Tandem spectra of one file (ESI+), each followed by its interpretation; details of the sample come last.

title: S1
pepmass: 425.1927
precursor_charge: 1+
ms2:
  112.0758: 54.9  # C6H10NO+
  136.0759: 11.1  # C8H10NO+
  188.0707: 13.6  # C11H10NO2+
  205.0974: 19.4  # C11H13N2O2+
  262.1187: 10.1
  263.1393: 43.2  # C14H19N2O3+
  267.0979: 44.0  # C12H15N2O5+
  304.1299: 14.5  # C17H20O5+•
  305.1498: 100.0  # C16H21N2O4+
  306.1532: 10.0
  340.1298: 8.8
  389.1712: 68.6  # C20H25N2O6+ loss of 2 H2O
  390.1751: 9.2
  425.1919: 45.5  # precursor
Assignment: Ion C20H29N2O8+, likely [M+H]+ of C20H28N2O8; structure open. Likely class: Carboxylic acids and derivatives. tR 1.9 min.

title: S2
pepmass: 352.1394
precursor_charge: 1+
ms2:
  103.0390: 16.9  # C4H7O3+
  107.0493: 19.0  # C7H7O+
  120.0809: 19.3
  126.0551: 21.7  # C6H8NO2+
  132.0656: 19.4  # C5H10NO3+
  136.0759: 80.9  # C8H10NO+
  144.0657: 15.7  # C6H10NO3+
  154.0500: 17.4  # C7H8NO3+
  232.0971: 67.7  # C13H14NO3+
  246.0975: 100.0  # C10H16NO6+
  258.0974: 17.1  # C11H16NO6+ loss of C6H6O
  260.0919: 15.0  # C14H14NO4+ loss of C3H8O3
  287.0918: 24.3  # C16H15O5+ loss of CH7NO2
  352.1393: 56.6  # precursor
Assignment: The ion is C17H22NO7+. Likely class: Carboxylic acids and derivatives. tR 1.9 min.

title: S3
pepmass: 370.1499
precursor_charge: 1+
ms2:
  103.0391: 8.5  # C4H7O3+
  136.0758: 100.0  # C8H10NO+
  144.0657: 7.4  # C6H10NO3+
  189.0759: 9.1  # C8H13O5+
  200.0919: 8.0  # C9H14NO4+
  218.1026: 9.9  # C9H16NO5+
  228.0869: 8.8  # C10H14NO5+
  232.0971: 37.4  # C13H14NO3+
  238.1076: 6.9  # C12H16NO4+
  246.0975: 41.8  # C10H16NO6+
  250.1077: 19.0  # C13H16NO4+
  256.0818: 11.3  # C11H14NO6+
  258.0976: 7.5  # C11H16NO6+
  352.1395: 43.5  # C17H22NO7+ loss of H2O
Assignment: The ion is C17H24NO8+. tR 1.9 min.

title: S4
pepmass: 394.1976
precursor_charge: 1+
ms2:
  120.0808: 2.4
  129.1022: 40.3  # C6H13N2O+
  166.0863: 3.1
  193.0972: 5.5  # C10H13N2O2+
  211.1078: 100.0  # C10H15N2O3+
  212.1113: 6.4
  229.1184: 13.0  # C10H17N2O4+
  247.1290: 6.0  # C10H19N2O5+
  294.1814: 3.5
  376.1869: 5.7  # C19H26N3O5+ loss of H2O
  394.1974: 7.0  # precursor
Assignment: Ion C19H28N3O6+, likely [M+H]+ of C19H27N3O6; structure open. Likely class: Carboxylic acids and derivatives. tR 2.0 min.
Ranked candidates for C19H27N3O6 [M+H]+: NCCCCC(NC(=O)CCC(=O)O)C(=O)NC(Cc1ccccc1)C(=O)O (in silico), p=21%; something else, p=79%

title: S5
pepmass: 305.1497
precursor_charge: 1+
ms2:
  112.0758: 100.0  # C6H10NO+
  113.0791: 4.3
  146.0965: 2.4
  208.0970: 18.1  # C11H14NO3+ loss of C5H7NO
  259.1444: 11.6  # C15H19N2O2+ loss of CH2O2
  287.1393: 4.3  # C16H19N2O3+ loss of H2O
  305.1494: 44.3  # precursor
Assignment: The ion is C16H21N2O4+. Likely class: Carboxylic acids and derivatives. Possibly formed in the source. tR 2.0 min.

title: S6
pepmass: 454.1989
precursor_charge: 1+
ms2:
  136.0758: 46.7  # C8H10NO+
  148.0758: 36.8  # C9H10NO+
  188.0708: 8.9  # C11H10NO2+
  194.0812: 5.9  # C10H12NO3+
  205.0974: 17.6  # C11H13N2O2+
  217.1339: 100.0  # C13H17N2O+
  218.1374: 7.8
  245.1287: 57.2  # C14H17N2O2+
  273.1236: 44.1  # C15H17N2O3+
  292.1295: 10.9  # C14H18N3O4+
  316.1292: 8.9  # C16H18N3O4+
  357.1449: 40.3  # C19H21N2O5+ loss of C5H7NO
  358.1491: 4.5
  454.1983: 22.4  # precursor
Assignment: Ion C24H28N3O6+, likely [M+H]+ of C24H27N3O6; structure open. Likely class: Carboxylic acids and derivatives. tR 2.0 min.

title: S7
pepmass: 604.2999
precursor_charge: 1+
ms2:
  127.0867: 5.3  # C6H11N2O+
  136.0759: 22.9  # C8H10NO+
  169.1338: 12.2  # C9H17N2O+
  197.1287: 28.3  # C10H17N2O2+
  233.1287: 6.9  # C13H17N2O2+
  243.1344: 5.0  # C11H19N2O4+
  245.1135: 100.0  # C10H17N2O5+
  246.1172: 4.9
  261.1237: 7.9  # C14H17N2O3+
  360.1923: 11.5  # C19H26N3O4+
  408.1770: 13.5  # C19H26N3O7+
  472.2201: 5.7  # C23H30N5O6+
  505.2315: 4.4
  604.2990: 12.0  # precursor
Assignment: Ion C29H42N5O9+, likely [M+H]+ of C29H41N5O9; structure open. Likely class: Polypeptides. tR 2.1 min.
Ranked candidates for C29H41N5O9 [M+H]+: CC(C)C(N)C(=O)N1CCCC1C(=O)NC(Cc1ccc(O)cc1)C(=O)N1CCCC1C(=O)NC(CCC(=O)O)C(=O)O (in silico), p=22%; something else, p=78%

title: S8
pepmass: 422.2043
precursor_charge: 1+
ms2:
  112.0871: 6.6  # C5H10N3+
  120.0809: 6.7
  166.0865: 11.4  # C9H12NO2+
  175.1192: 10.3  # C6H15N4O2+
  197.0923: 6.5  # C9H13N2O3+
  213.1236: 49.4  # C10H17N2O3+
  215.1394: 5.8  # C10H19N2O3+
  240.0982: 7.0  # C10H14N3O4+
  257.1248: 16.2  # C10H17N4O4+
  275.1353: 100.0  # C10H19N4O5+
  276.1393: 6.0
  305.1613: 6.6  # C15H21N4O3+
  322.1878: 29.1  # C15H24N5O3+
  422.2040: 88.7  # precursor
Assignment: Ion C19H28N5O6+, likely [M+H]+ of C19H27N5O6; structure open. Likely class: Carboxylic acids and derivatives. tR 2.2 min.

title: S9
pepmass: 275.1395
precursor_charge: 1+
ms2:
  116.0708: 9.1  # C5H10NO2+
  130.0653: 2.3  # C9H8N+
  132.0809: 6.8  # C9H10N+
  132.1021: 3.6  # C6H14NO2+
  178.0865: 12.1  # C10H12NO2+ loss of C5H7NO
  186.0914: 1.6  # C12H12NO+ loss of C3H7NO2
  193.9301: 1.8
  201.1388: 2.5  # C13H17N2+ loss of C2H2O3
  210.1129: 1.4  # C11H16NO3+ loss of C4H3N
  212.0919: 2.6
  229.1350: 1.3
  258.0975: 1.4
  258.1127: 1.4  # C15H16NO3+ loss of NH3
  275.1394: 100.0  # precursor
Assignment: The ion is C15H19N2O3+. Likely class: Carboxylic acids and derivatives. tR 2.2 min.

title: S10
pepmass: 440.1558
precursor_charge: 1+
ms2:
  136.0759: 100.0  # C8H10NO+
  137.0791: 5.9
  139.0390: 8.4  # C7H7O3+
  167.0342: 5.7  # C8H7O4+
  238.1077: 7.2  # C12H16NO4+
  256.0972: 6.3  # C15H14NO3+
  258.1128: 18.2  # C15H16NO3+
  284.0921: 10.7
  302.1027: 31.5  # C16H16NO5+
  316.1030: 21.2  # C13H18NO8+
  320.1132: 7.9  # C16H18NO6+
  357.1812: 5.5
  376.1390: 5.7  # C19H22NO7+ loss of CH2O2 + H2O
  422.1449: 23.8  # C20H24NO9+ loss of H2O
Assignment: The ion is C20H26NO10+. tR 2.2 min.

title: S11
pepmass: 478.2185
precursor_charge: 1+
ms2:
  120.0809: 8.4
  129.1023: 7.8  # C6H13N2O+
  147.1129: 6.9  # C6H15N2O2+
  279.1345: 8.6  # C14H19N2O4+
  286.1078: 14.5  # C16H16NO4+
  295.1296: 7.2  # C14H19N2O5+
  304.1183: 12.0  # C16H18NO5+
  332.1134: 24.3  # C17H18NO6+
  342.1660: 5.9  # C15H24N3O6+
  388.2237: 6.5  # C21H30N3O4+ loss of C2H2O4
  414.2025: 10.5  # C22H28N3O5+ loss of CH2O2 + H2O
  432.2134: 37.0  # C22H30N3O6+ loss of CH2O2
  460.2081: 7.3  # C23H30N3O7+ loss of H2O
  478.2186: 100.0  # precursor
Assignment: Ion C23H32N3O8+, likely [M+H]+ of C23H31N3O8; structure open. tR 2.3 min.

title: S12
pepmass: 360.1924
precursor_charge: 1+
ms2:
  126.0551: 8.4  # C6H8NO2+
  133.0319: 40.1
  182.0450: 34.5  # C8H8NO4+
  201.1235: 15.9  # C9H17N2O3+
  215.1395: 10.0  # C10H19N2O3+
  217.1338: 13.2  # C13H17N2O+
  229.1184: 8.3  # C10H17N2O4+
  246.0773: 8.1
  247.1292: 26.3
  263.1393: 100.0  # C14H19N2O3+ loss of C5H7NO
  264.1428: 8.5
  266.0662: 20.9
  343.0928: 11.0
  360.1922: 43.7  # precursor
Assignment: Ion C19H26N3O4+, likely [M+H]+ of C19H25N3O4; structure open. Likely class: Polypeptides. tR 2.3 min.
Ranked candidates for C19H25N3O4 [M+H]+: Pro-Pro-Phe, O=C(O)C(Cc1ccccc1)NC(=O)C1CCCN1C(=O)C1CCCN1, p=54%; Pro-Phe-Pro, O=C(NC(Cc1ccccc1)C(=O)N1CCCC1C(=O)O)C1CCCN1, p=7%; Phe-Pro-Pro, NC(Cc1ccccc1)C(=O)N1CCCC1C(=O)N1CCCC1C(=O)O, p=3%; something else, p=36%

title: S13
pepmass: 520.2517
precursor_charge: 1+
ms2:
  112.0758: 94.4  # C6H10NO+
  129.1023: 26.0  # C6H13N2O+
  183.1492: 41.0  # C10H19N2O+
  211.1443: 50.2  # C11H19N2O2+
  225.1600: 100.0  # C12H21N2O2+
  235.1443: 45.8  # C13H19N2O2+
  242.0660: 32.8  # C10H12NO6+
  253.1548: 50.7  # C13H21N2O3+
  309.1812: 28.1  # C16H25N2O4+
  337.1758: 24.0  # C17H25N2O5+
  358.1974: 58.0  # C16H28N3O6+
  400.2079: 40.8  # C18H30N3O7+
  436.2081: 60.1  # C21H30N3O7+ loss of CH8O4
  484.2295: 90.6  # C22H34N3O9+ loss of 2 H2O
Assignment: Ion C22H38N3O11+, likely [M+H]+ of C22H37N3O11; structure open. tR 2.3 min.

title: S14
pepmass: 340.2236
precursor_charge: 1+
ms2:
  132.1020: 8.6  # C6H14NO2+
  153.1387: 89.4  # C9H17N2+
  154.1420: 4.7
  167.1545: 3.7
  181.0974: 11.9  # C9H13N2O2+
  181.1336: 74.8  # C10H17N2O+
  182.1371: 4.5
  195.1493: 3.1
  209.0924: 9.7  # C10H13N2O3+
  209.1286: 100.0  # C11H17N2O2+
  210.1321: 7.8
  223.1443: 3.2
  243.1706: 23.2  # C12H23N2O3+ loss of C5H7NO
  340.2234: 28.3  # precursor
Assignment: Ion C17H30N3O4+, likely [M+H]+ of C17H29N3O4; structure open. tR 2.4 min.

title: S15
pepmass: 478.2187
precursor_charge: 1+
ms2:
  129.1023: 13.1  # C6H13N2O+
  239.1546: 9.4  # C16H19N2+
  295.1287: 9.8  # C14H19N2O5+
  300.1710: 16.6  # C17H22N3O2+
  301.1548: 10.1  # C17H21N2O3+
  318.1816: 98.1  # C17H24N3O3+
  319.1854: 9.2
  364.1871: 67.4  # C18H26N3O5+
  414.2029: 71.2  # C22H28N3O5+ loss of CH2O2 + H2O
  415.2067: 10.5
  432.2134: 79.5  # C22H30N3O6+ loss of CH2O2
  433.2175: 13.0
  460.2086: 20.4  # C23H30N3O7+ loss of H2O
  478.2187: 100.0  # precursor
Assignment: Ion C23H32N3O8+, likely [M+H]+ of C23H31N3O8; structure open. Likely class: Carboxylic acids and derivatives. tR 2.4 min.

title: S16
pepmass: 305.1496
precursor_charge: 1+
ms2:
  112.0393: 4.8  # C5H6NO2+
  120.0809: 17.0
  132.1019: 1.1  # C6H14NO2+
  140.0343: 3.8  # C6H6NO3+
  145.1054: 1.2
  191.0815: 3.9  # C10H11N2O2+
  225.0759: 1.2
  243.0325: 1.1
  259.1089: 9.4  # C14H15N2O3+ loss of C2H6O
  259.1443: 4.2  # C15H19N2O2+ loss of CH2O2
  263.1393: 1.4  # C14H19N2O3+ loss of C2H2O
  271.0814: 1.2
  287.1388: 1.1  # C16H19N2O3+ loss of H2O
  305.1498: 100.0  # precursor
Assignment: Tentative composition C16H21N2O4+. Possibly formed in the source. tR 2.4 min.

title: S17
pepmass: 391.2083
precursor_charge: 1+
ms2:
  112.0758: 55.5  # C6H10NO+
  120.0809: 7.9
  149.0235: 16.6  # C8H5O3+
  225.1600: 6.6  # C12H21N2O2+
  229.1549: 37.4  # C11H21N2O3+
  271.1655: 100.0  # C13H23N2O4+
  272.1692: 10.2
  293.1479: 7.7
  309.0739: 6.0
  327.0845: 6.3
  327.1231: 6.2
  355.1868: 66.4  # C17H27N2O6+ loss of 2 H2O
  356.1902: 7.3
  391.2071: 10.7  # precursor
Assignment: Ion C17H31N2O8+, likely [M+H]+ of C17H30N2O8; structure open. Likely class: Carboxylic acids and derivatives. tR 2.4 min.

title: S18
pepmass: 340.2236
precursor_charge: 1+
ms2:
  132.1019: 14.1  # C6H14NO2+
  153.1387: 91.7  # C9H17N2+
  167.1544: 9.6  # C10H19N2+
  168.1577: 8.4
  181.0972: 18.4  # C9H13N2O2+
  181.1336: 74.4  # C10H17N2O+
  196.1526: 7.8
  209.0922: 14.8  # C10H13N2O3+
  209.1285: 100.0  # C11H17N2O2+
  210.1319: 7.9
  224.1478: 8.2
  243.1705: 22.7  # C12H23N2O3+ loss of C5H7NO
  260.0919: 18.1
  340.2233: 26.0  # precursor
Assignment: Ion C17H30N3O4+, likely [M+H]+ of C17H29N3O4; structure open. tR 2.5 min.

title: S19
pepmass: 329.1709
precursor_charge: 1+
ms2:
  120.0809: 9.4
  128.0707: 7.8  # C6H10NO2+
  169.1337: 26.3  # C9H17N2O+
  173.0923: 16.9  # C7H13N2O3+
  184.0969: 88.1  # C9H14NO3+
  197.1285: 10.1  # C10H17N2O2+
  212.0919: 100.0  # C10H14NO4+
  229.1552: 7.4  # C11H21N2O3+
  236.0920: 12.6  # C12H14NO4+ loss of C3H11NO2
  282.0974: 33.4
  283.1009: 21.7
  283.1654: 13.1  # C14H23N2O4+ loss of CH2O2
  311.1603: 82.9  # C15H23N2O5+ loss of H2O
  329.1710: 7.2  # precursor
Assignment: Ion C15H25N2O6+, likely [M+H]+ of C15H24N2O6; structure open. Likely class: Carboxylic acids and derivatives. tR 2.5 min.
Ranked candidates for C15H24N2O6 [M+H]+: CC(C)C(NC(=O)C1CCCN1C(=O)CCCC(=O)O)C(=O)O (in silico), p=21%; something else, p=79%

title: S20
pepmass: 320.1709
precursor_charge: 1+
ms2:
  103.0390: 20.9  # C4H7O3+
  114.0550: 16.6  # C5H8NO2+
  115.0390: 10.4  # C5H7O3+
  126.0914: 6.7  # C7H12NO+
  174.0398: 5.2  # C6H8NO5+
  182.1177: 42.2  # C10H16NO2+
  188.1282: 11.7  # C9H18NO3+
  189.0758: 25.3  # C8H13O5+
  190.0710: 5.0  # C7H12NO5+
  200.1282: 45.6  # C10H18NO3+
  228.1233: 7.6  # C11H18NO4+ loss of C3H8O3
  284.1493: 7.6  # C14H22NO5+ loss of 2 H2O
  302.1600: 100.0  # C14H24NO6+ loss of H2O
  303.1634: 10.3
Assignment: Ion C14H26NO7+, likely [M+H]+ of C14H25NO7; structure open. Likely class: Carboxylic acids and derivatives. tR 2.5 min.

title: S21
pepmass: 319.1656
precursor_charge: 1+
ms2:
  126.0914: 100.0  # C7H12NO+
  127.0946: 3.5
  160.1122: 2.3
  166.0864: 3.1
  176.1071: 4.3  # C11H14NO+
  182.1177: 2.1
  188.0706: 3.1
  205.0973: 3.2
  222.1126: 10.5  # C12H16NO3+ loss of C5H7NO
  231.1130: 2.8
  273.1599: 6.4  # C16H21N2O2+ loss of CH2O2
  301.1548: 10.0  # C17H21N2O3+ loss of H2O
  302.1597: 5.8
  319.1655: 22.7  # precursor
Assignment: Ion C17H23N2O4+, likely [M+H]+ of C17H22N2O4; structure open. Likely class: Carboxylic acids and derivatives. tR 2.5 min.

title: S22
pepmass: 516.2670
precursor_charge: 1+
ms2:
  169.1338: 33.0  # C9H17N2O+
  197.1287: 58.9  # C10H17N2O2+
  213.1233: 24.0  # C10H17N2O3+
  219.1342: 54.7  # C9H19N2O4+
  241.1186: 49.9  # C11H17N2O4+
  254.1499: 64.9  # C12H20N3O3+
  258.1450: 26.1  # C11H20N3O4+
  295.1769: 22.2  # C14H23N4O3+
  298.1401: 100.0  # C13H20N3O5+
  313.1872: 29.1  # C14H25N4O4+
  323.1719: 26.0  # C15H23N4O4+
  341.1826: 58.1  # C15H25N4O5+
  357.1772: 27.3  # C15H25N4O6+
  367.1623: 23.8  # C16H23N4O6+
Assignment: Ion C22H38N5O9+, likely [M+H]+ of C22H37N5O9; structure open. Likely class: Carboxylic acids and derivatives. tR 2.6 min.

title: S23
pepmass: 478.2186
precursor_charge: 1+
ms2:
  120.0808: 17.2
  147.1128: 10.7  # C6H15N2O2+
  267.1342: 20.3  # C13H19N2O4+
  285.1446: 31.9  # C13H21N2O5+
  295.1292: 19.5  # C14H19N2O5+
  300.1711: 14.5  # C17H22N3O2+
  318.1815: 76.9  # C17H24N3O3+
  331.1502: 10.7  # C14H23N2O7+
  364.1871: 46.5  # C18H26N3O5+
  414.2028: 64.6  # C22H28N3O5+ loss of CH2O2 + H2O
  432.2133: 87.0  # C22H30N3O6+ loss of CH2O2
  433.2169: 12.8
  460.2080: 19.0  # C23H30N3O7+ loss of H2O
  478.2188: 100.0  # precursor
Assignment: Ion C23H32N3O8+, likely [M+H]+ of C23H31N3O8; structure open. Likely class: Carboxylic acids and derivatives. tR 2.6 min.

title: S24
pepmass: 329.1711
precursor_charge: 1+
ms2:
  101.0234: 2.2
  120.0809: 12.1
  128.0707: 2.5
  158.0966: 3.4
  170.0813: 96.6  # C8H12NO3+
  171.0845: 5.2
  184.0970: 7.6  # C9H14NO3+
  198.0762: 100.0  # C9H12NO4+
  199.0796: 6.5
  212.0919: 9.9  # C10H14NO4+
  229.1548: 2.4
  283.1656: 2.9
  285.1811: 3.5
  311.1604: 20.5  # C15H23N2O5+ loss of H2O
Assignment: Ion C15H25N2O6+, likely [M+H]+ of C15H24N2O6; structure open. tR 2.6 min.
Ranked candidates for C15H24N2O6 [M+H]+: CCC(C)C(NC(=O)C1CCCN1C(=O)CCC(=O)O)C(=O)O (in silico), p=14%; CC(C)CC(NC(=O)C1CCCN1C(=O)CCC(=O)O)C(=O)O (in silico), p=6%; something else, p=80%

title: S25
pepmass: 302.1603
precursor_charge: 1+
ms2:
  103.0391: 11.0  # C4H7O3+
  146.0814: 8.1  # C6H12NO3+
  154.1228: 8.2  # C9H16NO+
  156.1386: 6.2  # C9H18NO+
  181.0861: 3.6
  182.1178: 100.0  # C10H16NO2+
  183.1212: 6.6
  186.0398: 6.1  # C7H8NO5+
  210.1126: 3.9
  228.1233: 4.5  # C11H18NO4+ loss of C3H6O2
  231.1231: 7.5  # C11H19O5+ loss of C3H5NO
  274.1080: 3.9
  284.1497: 7.1  # C14H22NO5+ loss of H2O
  302.1610: 42.9  # precursor
Assignment: The ion is C14H24NO6+. tR 2.6 min.

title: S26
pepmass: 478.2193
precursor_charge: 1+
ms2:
  120.0809: 11.0
  129.1024: 9.7  # C6H13N2O+
  154.0864: 12.3  # C8H12NO2+
  267.1342: 12.4  # C13H19N2O4+
  285.1446: 14.4  # C13H21N2O5+
  286.1078: 7.0  # C16H16NO4+
  295.1292: 9.1  # C14H19N2O5+
  304.1184: 12.3  # C16H18NO5+
  318.1819: 14.8  # C17H24N3O3+
  332.1132: 12.9  # C17H18NO6+
  364.1872: 27.1  # C18H26N3O5+
  414.2031: 16.8  # C22H28N3O5+ loss of CH2O2 + H2O
  432.2136: 37.5  # C22H30N3O6+ loss of CH2O2
  478.2191: 100.0  # precursor
Assignment: Ion C23H32N3O8+, likely [M+H]+ of C23H31N3O8; structure open. Likely class: Carboxylic acids and derivatives. tR 2.7 min.

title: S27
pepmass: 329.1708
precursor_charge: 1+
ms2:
  116.0707: 17.5  # C5H10NO2+
  128.0706: 44.4  # C6H10NO2+
  130.0864: 30.5  # C6H12NO2+
  136.0758: 100.0  # C8H10NO+
  169.1337: 39.6  # C9H17N2O+
  170.0813: 33.0  # C8H12NO3+
  184.0969: 26.2  # C9H14NO3+
  197.1285: 23.0  # C10H17N2O2+
  198.0761: 32.7  # C9H12NO4+
  212.0919: 33.1  # C10H14NO4+
  222.1491: 19.4  # C13H20NO2+
  229.1549: 85.9  # C11H21N2O3+
  285.1811: 56.2  # C14H25N2O4+ loss of CO2
  311.1602: 35.1  # C15H23N2O5+ loss of H2O
Assignment: Ion C15H25N2O6+, likely [M+H]+ of C15H24N2O6; structure open. tR 2.7 min.

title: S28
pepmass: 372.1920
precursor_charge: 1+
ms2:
  120.0809: 3.2
  128.0707: 21.9  # C6H10NO2+
  132.0808: 24.5  # C9H10N+
  185.1109: 4.4
  201.1387: 100.0  # C13H17N2+
  202.1422: 6.8
  229.1338: 50.0  # C14H17N2O+
  230.1374: 4.3
  240.1232: 6.0  # C12H18NO4+
  257.1287: 52.8  # C15H17N2O2+
  258.1324: 4.5
  275.1393: 27.3  # C15H19N2O3+ loss of C5H7NO
  276.1430: 2.3
  372.1924: 7.1  # precursor
Assignment: Ion C20H26N3O4+, likely [M+H]+ of C20H25N3O4; structure open. Likely class: Carboxylic acids and derivatives. tR 2.8 min.

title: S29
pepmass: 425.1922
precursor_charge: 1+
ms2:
  112.0758: 90.0  # C6H10NO+
  196.0970: 5.3  # C10H14NO3+
  214.1075: 4.5  # C10H16NO4+
  232.1181: 6.7  # C10H18NO5+
  259.1443: 6.2  # C15H19N2O2+
  263.1393: 38.9  # C14H19N2O3+
  287.1395: 4.8  # C16H19N2O3+
  305.1498: 100.0  # C16H21N2O4+
  306.1533: 11.8
  341.1501: 3.6
  371.1606: 3.7
  389.1711: 72.7  # C20H25N2O6+ loss of 2 H2O
  390.1743: 10.9
  425.1918: 4.0  # precursor
Assignment: Ion C20H29N2O8+, likely [M+H]+ of C20H28N2O8; structure open. Likely class: Carboxylic acids and derivatives. tR 2.8 min.

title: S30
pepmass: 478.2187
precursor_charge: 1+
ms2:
  116.0707: 13.8  # C5H10NO2+
  120.0808: 14.1
  136.0758: 29.6  # C8H10NO+
  286.1074: 34.5  # C16H16NO4+
  304.1178: 22.9  # C16H18NO5+
  318.1811: 15.3  # C17H24N3O3+
  332.1131: 36.6  # C17H18NO6+
  364.1861: 21.6  # C18H26N3O5+
  388.2237: 17.8  # C21H30N3O4+ loss of C2H2O4
  397.0244: 8.1
  414.2027: 15.7  # C22H28N3O5+ loss of CH2O2 + H2O
  432.2132: 90.5  # C22H30N3O6+ loss of CH2O2
  433.2162: 14.9
  478.2188: 100.0  # precursor
Assignment: Ion C23H32N3O8+, likely [M+H]+ of C23H31N3O8; structure open. Likely class: Carboxylic acids and derivatives. tR 2.8 min.

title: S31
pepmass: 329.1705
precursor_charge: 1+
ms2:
  116.0707: 16.4  # C5H10NO2+
  128.0707: 30.1  # C6H10NO2+
  130.0864: 19.2  # C6H12NO2+
  136.0758: 41.1  # C8H10NO+
  169.1337: 25.9  # C9H17N2O+
  170.0813: 100.0  # C8H12NO3+
  182.0449: 12.0  # C8H8NO4+
  197.1286: 13.6  # C10H17N2O2+
  198.0762: 90.7  # C9H12NO4+
  222.1492: 12.2  # C13H20NO2+
  229.1549: 28.0  # C11H21N2O3+
  284.0919: 11.9
  285.1812: 33.0  # C14H25N2O4+ loss of CO2
  311.1603: 21.9  # C15H23N2O5+ loss of H2O
Assignment: Ion C15H25N2O6+, likely [M+H]+ of C15H24N2O6; structure open. Likely class: Carboxylic acids and derivatives. tR 2.8 min.

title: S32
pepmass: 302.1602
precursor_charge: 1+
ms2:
  103.0391: 37.1  # C4H7O3+
  114.0551: 29.8  # C5H8NO2+
  115.0390: 6.8  # C5H7O3+
  129.1023: 6.8
  158.0966: 5.6  # C11H12N+
  182.1177: 57.9  # C10H16NO2+
  188.1282: 16.8  # C9H18NO3+
  189.0759: 10.4  # C8H13O5+
  200.1281: 13.4  # C10H18NO3+
  237.1234: 7.6
  256.0971: 5.5
  284.1495: 11.0  # C14H22NO5+ loss of H2O
  285.1268: 16.2
  302.1603: 100.0  # precursor
Assignment: The ion is C14H24NO6+. tR 2.8 min.

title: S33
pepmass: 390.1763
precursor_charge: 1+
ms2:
  103.0390: 22.9  # C4H7O3+
  139.0390: 9.6  # C7H7O3+
  167.0341: 10.6  # C8H7O4+
  184.0606: 17.9  # C8H10NO4+
  188.1283: 18.5  # C9H18NO3+
  208.1335: 15.4  # C12H18NO2+
  231.1231: 9.0  # C11H19O5+
  234.1128: 9.3
  252.1233: 60.8  # C13H18NO4+
  253.1549: 9.1
  270.1339: 30.3  # C13H20NO5+
  354.1552: 9.7  # C17H24NO7+ loss of 2 H2O
  372.1657: 100.0  # C17H26NO8+ loss of H2O
  373.1692: 15.0
Assignment: The ion is C17H28NO9+. Likely class: Carboxylic acids and derivatives. tR 2.8 min.

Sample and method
Species: Mitsuaria sp. BK041
Instrument: Q Exactive
Extract: methanol-water (1:1)
Method: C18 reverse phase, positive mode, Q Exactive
Strain: Mitsuaria sp. BK041
Material: culture supernatant
Medium: R2A
Project: Populus trees 153 microbial isolates
Tags: Populus tree, Plant-microbiome
